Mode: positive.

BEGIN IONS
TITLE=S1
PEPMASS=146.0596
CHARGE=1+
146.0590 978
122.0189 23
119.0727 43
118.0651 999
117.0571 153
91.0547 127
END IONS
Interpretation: Fragment formulas: 118.0651 C8H8N+, 91.0547 C7H7+. Ion formula C9H8NO+; adduct and structure open. Elutes at 142 s.

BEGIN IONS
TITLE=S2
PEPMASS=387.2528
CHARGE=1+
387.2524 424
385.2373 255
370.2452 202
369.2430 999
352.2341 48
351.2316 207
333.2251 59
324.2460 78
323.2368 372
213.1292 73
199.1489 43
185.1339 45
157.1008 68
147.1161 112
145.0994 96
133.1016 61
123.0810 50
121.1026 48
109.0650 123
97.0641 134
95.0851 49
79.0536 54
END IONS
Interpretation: Ion formula C24H35O4+; adduct and structure open. Elutes at 198 s.

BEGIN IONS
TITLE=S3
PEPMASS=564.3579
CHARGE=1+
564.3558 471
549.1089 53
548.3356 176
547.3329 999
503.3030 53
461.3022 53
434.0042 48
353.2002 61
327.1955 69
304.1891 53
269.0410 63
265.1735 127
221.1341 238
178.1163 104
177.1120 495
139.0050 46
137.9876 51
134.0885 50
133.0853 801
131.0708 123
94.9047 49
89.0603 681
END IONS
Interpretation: Peaks explained: 547.3329 C24H51O13+, 133.0853 C6H13O3+. C24H50O13, seen as [M+NH4]+; assigned to dodecaethylene glycol, OCCOCCOCCOCCOCCOCCOCCOCCOCCOCCOCCOCCO. Elutes at 61 s.
Possible structures for C24H50O13 [M+NH4]+ (probability): dodecaethylene glycol, OCCOCCOCCOCCOCCOCCOCCOCCOCCOCCOCCOCCO, p=93%; something else, p=7%

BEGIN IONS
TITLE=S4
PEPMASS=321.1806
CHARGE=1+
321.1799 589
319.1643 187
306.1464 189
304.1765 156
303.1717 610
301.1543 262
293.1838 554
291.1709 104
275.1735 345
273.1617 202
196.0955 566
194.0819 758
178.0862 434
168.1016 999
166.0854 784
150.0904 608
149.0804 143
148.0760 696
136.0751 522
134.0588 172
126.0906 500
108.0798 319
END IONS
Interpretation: C17H25N2O4+; most likely C17H24N2O4 as [M+H]+. No structure assigned. Elutes at 155 s.

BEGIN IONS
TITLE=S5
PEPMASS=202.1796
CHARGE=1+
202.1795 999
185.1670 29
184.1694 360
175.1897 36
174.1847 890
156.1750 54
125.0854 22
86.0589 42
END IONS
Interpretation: Peaks explained: 184.1694 C11H22NO+, 174.1847 C10H24NO+, 156.1750 C10H22N+, 86.0589 C4H8NO+. C11H24NO2+; most likely C11H23NO2 as [M+H]+. No structure assigned. Elutes at 183 s.
Possible structures for C11H23NO2 [M+H]+ (probability): CCCCCCCCN(C=O)CCO (in silico), p=18%; something else, p=82%

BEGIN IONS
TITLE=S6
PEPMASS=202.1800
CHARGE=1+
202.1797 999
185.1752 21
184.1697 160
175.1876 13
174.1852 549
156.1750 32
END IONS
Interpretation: Assigned ions: 184.1697 C11H22NO+, 174.1852 C10H24NO+, 156.1750 C10H22N+. C11H24NO2+; most likely C11H23NO2 as [M+H]+. No structure assigned. Elutes at 182 s.
Possible structures for C11H23NO2 [M+H]+ (probability): CCCCCCCCN(C=O)CCO (in silico), p=18%; something else, p=82%

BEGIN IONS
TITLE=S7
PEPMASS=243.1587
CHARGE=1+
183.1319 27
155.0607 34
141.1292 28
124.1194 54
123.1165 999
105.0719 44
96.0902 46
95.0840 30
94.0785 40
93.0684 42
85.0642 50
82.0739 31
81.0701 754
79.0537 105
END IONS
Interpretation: Fragment formulas: 123.1165 C9H15+, 85.0642 C5H9O+, 81.0701 C6H9+, 79.0537 C6H7+. C13H23O4+; most likely C13H22O4 as [M+H]+. No structure assigned. Elutes at 198 s.

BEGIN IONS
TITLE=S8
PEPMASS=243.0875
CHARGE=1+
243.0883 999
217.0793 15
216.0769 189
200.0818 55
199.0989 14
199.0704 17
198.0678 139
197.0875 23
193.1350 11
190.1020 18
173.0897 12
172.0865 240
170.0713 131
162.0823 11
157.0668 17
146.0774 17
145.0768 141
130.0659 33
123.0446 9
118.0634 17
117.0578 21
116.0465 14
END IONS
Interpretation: Level 2: lumichrome | C12H10N4O2 | [M+H]+ | Cc1cc2nc3nc(O)nc(O)c3nc2cc1C. Elutes at 142 s.

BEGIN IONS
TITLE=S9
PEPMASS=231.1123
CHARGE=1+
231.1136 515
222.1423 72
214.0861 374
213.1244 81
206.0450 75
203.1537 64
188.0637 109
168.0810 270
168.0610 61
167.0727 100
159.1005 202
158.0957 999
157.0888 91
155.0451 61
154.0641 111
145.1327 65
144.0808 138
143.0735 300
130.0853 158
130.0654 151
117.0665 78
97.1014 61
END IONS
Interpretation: Fragments: 214.0861 C13H12NO2+, 168.0810 C12H10N+, 158.0957 C11H12N+, 130.0654 C9H8N+. Ion formula C13H15N2O2+; adduct and structure open. Elutes at 47 s.
Possible structures for C13H14N2O2 [M+H]+ (probability): Tetrahydroharman-3-carboxylic acid, CC1NC(C(=O)O)Cc2c1[nH]c1ccccc21, p=32%; something else, p=68%

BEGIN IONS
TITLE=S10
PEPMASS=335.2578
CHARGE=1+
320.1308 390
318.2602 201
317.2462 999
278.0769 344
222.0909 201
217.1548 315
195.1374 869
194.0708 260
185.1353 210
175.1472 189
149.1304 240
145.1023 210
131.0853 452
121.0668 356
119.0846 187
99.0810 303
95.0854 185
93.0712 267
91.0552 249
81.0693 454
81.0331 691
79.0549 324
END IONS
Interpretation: Assigned ions: 317.2462 C21H33O2+, 195.1374 C12H19O2+, 81.0693 C6H9+, 81.0331 C5H5O+. Ion formula C21H35O3+; adduct and structure open. Elutes at 169 s.
Possible structures for C21H34O3 [M+H]+ (probability): CC(=O)C1(O)CCC2C3CCC4CC(O)CCC4(C)C3CCC21C, p=8%; something else, p=92%

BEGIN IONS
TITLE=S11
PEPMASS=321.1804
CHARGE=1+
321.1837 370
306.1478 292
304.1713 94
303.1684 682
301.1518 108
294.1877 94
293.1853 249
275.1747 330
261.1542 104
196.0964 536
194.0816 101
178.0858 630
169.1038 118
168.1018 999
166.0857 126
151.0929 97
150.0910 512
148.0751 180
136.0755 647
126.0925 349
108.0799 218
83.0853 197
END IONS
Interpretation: Main product ions: 303.1684 C17H23N2O3+, 168.1018 C9H14NO2+, 136.0755 C8H10NO+. C17H25N2O4+; most likely C17H24N2O4 as [M+H]+. No structure assigned. Elutes at 157 s.

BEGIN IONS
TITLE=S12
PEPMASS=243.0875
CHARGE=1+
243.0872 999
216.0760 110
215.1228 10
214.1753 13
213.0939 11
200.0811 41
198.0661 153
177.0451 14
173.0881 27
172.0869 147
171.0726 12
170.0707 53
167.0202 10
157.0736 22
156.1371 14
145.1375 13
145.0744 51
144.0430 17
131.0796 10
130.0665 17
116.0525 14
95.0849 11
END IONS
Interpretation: Level 3: C12H10N4O2 | [M+H]+ | lumichrome or isomer | Cc1cc2nc3nc(O)nc(O)c3nc2cc1C. Elutes at 140 s.

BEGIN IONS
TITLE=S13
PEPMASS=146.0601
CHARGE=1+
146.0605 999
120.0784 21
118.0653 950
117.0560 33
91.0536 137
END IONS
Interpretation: Ion formula C9H8NO+; adduct and structure open. Elutes at 143 s.

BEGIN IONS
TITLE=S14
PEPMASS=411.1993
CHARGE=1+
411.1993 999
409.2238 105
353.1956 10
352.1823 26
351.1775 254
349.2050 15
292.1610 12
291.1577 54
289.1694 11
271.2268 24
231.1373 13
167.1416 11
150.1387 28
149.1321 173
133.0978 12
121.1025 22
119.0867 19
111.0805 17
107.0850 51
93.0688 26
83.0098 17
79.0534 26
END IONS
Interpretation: Fragment formulas: 351.1775 C17H28NaO6+, 149.1321 C11H17+. C19H32NaO8+; most likely C19H32O8 as [M+Na]+. No structure assigned. Elutes at 206 s.

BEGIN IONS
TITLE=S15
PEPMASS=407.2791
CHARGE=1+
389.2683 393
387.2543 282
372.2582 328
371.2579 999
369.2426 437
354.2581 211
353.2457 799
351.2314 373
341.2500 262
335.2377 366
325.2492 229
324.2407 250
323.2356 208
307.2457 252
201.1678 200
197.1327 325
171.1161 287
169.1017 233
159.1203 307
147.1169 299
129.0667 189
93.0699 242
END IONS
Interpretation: Main product ions: 389.2683 C24H37O4+, 371.2579 C24H35O3+, 353.2457 C24H33O2+, 335.2377 C24H31O+, 197.1327 C15H17+, 147.1169 C11H15+. Ion formula C24H39O5+; adduct and structure open. Elutes at 171 s.

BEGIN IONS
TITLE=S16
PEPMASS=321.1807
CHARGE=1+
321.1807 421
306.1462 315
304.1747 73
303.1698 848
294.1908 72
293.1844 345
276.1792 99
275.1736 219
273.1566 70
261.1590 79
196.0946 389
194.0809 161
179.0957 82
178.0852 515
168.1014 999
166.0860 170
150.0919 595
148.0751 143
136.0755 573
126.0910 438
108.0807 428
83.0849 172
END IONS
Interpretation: Main product ions: 303.1698 C17H23N2O3+, 168.1014 C9H14NO2+. C17H25N2O4+; most likely C17H24N2O4 as [M+H]+. No structure assigned. Elutes at 156 s.

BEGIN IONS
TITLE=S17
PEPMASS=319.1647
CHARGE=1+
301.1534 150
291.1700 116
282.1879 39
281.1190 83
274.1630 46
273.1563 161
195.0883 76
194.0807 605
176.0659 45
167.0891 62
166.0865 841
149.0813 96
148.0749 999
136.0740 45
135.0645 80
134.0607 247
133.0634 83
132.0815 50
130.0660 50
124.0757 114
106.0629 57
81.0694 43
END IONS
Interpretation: Ion formula C17H23N2O4+; adduct and structure open. Elutes at 150 s.

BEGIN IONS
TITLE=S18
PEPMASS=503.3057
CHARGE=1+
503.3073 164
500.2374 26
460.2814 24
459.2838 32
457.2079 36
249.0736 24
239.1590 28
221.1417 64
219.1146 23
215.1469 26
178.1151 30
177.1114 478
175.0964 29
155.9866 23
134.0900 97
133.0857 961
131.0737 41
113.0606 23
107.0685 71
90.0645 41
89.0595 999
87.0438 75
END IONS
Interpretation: Level 2: undecaethylene glycol | C22H46O12 | [M+H]+ | OCCOCCOCCOCCOCCOCCOCCOCCOCCOCCOCCO. Elutes at 45 s.

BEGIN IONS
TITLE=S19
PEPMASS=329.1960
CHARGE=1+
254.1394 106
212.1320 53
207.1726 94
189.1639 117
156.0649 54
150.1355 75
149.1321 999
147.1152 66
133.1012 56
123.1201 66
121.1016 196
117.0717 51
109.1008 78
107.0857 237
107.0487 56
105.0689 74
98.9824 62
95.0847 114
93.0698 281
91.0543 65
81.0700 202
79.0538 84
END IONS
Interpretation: C17H29O6+; most likely C17H28O6 as [M+H]+. No structure assigned. Elutes at 203 s.

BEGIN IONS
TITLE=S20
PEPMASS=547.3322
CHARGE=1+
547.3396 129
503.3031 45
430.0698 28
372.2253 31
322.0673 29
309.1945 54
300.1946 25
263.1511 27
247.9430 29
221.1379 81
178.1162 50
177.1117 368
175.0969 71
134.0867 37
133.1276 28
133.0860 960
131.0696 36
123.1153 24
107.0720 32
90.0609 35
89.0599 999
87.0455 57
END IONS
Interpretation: Assigned ions: 133.0860 C6H13O3+, 89.0599 C4H9O2+. Ion formula C24H51O13+; adduct and structure open. Class: Organooxygen compounds. Elutes at 59 s.

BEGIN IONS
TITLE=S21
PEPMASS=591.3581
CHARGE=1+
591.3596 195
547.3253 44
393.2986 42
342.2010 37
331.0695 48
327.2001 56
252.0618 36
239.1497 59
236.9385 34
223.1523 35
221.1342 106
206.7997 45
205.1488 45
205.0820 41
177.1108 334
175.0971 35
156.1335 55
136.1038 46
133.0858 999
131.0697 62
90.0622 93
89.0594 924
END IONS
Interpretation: C26H54O14, seen as [M+H]+; assigned to HO-PEG13-OH, OCCOCCOCCOCCOCCOCCOCCOCCOCCOCCOCCOCCOCCO. Class: Organooxygen compounds. Elutes at 86 s.
Possible structures for C26H54O14 [M+H]+ (probability): HO-PEG13-OH, OCCOCCOCCOCCOCCOCCOCCOCCOCCOCCOCCOCCOCCO, p=91%; something else, p=9%

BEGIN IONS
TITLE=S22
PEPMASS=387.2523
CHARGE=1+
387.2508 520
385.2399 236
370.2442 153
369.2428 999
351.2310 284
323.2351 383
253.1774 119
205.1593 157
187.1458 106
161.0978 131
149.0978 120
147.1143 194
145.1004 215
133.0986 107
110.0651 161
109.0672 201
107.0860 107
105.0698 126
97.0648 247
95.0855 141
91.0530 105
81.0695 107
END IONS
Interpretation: Ion formula C24H35O4+; adduct and structure open. Elutes at 199 s.
Possible structures for C24H34O4 [M+H]+ (probability): Bufalin, CC12CCC(O)CC1CCC1C2CCC2(C)C(c3ccc(=O)oc3)CCC12O, p=26%; 12alpha-hydroxy-3-oxochola-4,6-dien-24-oate, CC(CCC(=O)O)C1CCC2C3C=CC4=CC(=O)CCC4(C)C3CC(O)C12C, p=12%; CC12CCC(O)CC1CCC1C2CCC2(C)C3CCC12OC=C3C=CC(=O)O, p=8%; 3,12-Dioxochol-4-en-24-oic Acid, CC(CCC(=O)O)C1CCC2C3CCC4=CC(=O)CCC4(C)C3CC(=O)C12C, p=7%; something else, p=47%

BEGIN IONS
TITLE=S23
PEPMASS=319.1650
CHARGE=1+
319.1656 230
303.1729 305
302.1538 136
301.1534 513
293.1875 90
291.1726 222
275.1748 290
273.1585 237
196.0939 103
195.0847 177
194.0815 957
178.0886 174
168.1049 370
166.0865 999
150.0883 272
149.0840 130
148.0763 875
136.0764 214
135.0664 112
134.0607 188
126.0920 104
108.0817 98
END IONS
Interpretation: Main product ions: 301.1534 C17H21N2O3+, 275.1748 C16H23N2O2+, 273.1585 C16H21N2O2+, 194.0815 C10H12NO3+, 166.0865 C9H12NO2+, 148.0763 C9H10NO+. C17H23N2O4+; most likely C17H22N2O4 as [M+H]+. No structure assigned. Elutes at 154 s.

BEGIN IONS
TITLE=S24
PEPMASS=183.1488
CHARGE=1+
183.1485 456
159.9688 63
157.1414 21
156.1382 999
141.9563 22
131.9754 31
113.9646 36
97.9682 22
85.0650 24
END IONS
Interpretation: C10H19N2O+; most likely C10H18N2O as [M+H]+. No structure assigned. Elutes at 74 s.

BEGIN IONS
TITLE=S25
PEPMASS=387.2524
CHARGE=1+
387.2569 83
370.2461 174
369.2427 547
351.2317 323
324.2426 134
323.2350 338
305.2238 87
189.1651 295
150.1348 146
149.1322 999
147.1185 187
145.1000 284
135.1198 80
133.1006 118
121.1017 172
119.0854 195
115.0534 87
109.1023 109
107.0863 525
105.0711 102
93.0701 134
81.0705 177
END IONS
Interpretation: Main product ions: 369.2427 C24H33O3+, 149.1322 C11H17+, 107.0863 C8H11+. Ion formula C24H35O4+; adduct and structure open. Elutes at 205 s.

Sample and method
Source: Homo sapiens
Mass spectrometer: maXis
Material: feces (swab extract)
Extract: 90% ethanol
Method: RP C18 LC-MS/MS positive, maXis qTOF
Project: AMG 500 antibiotics 09222016
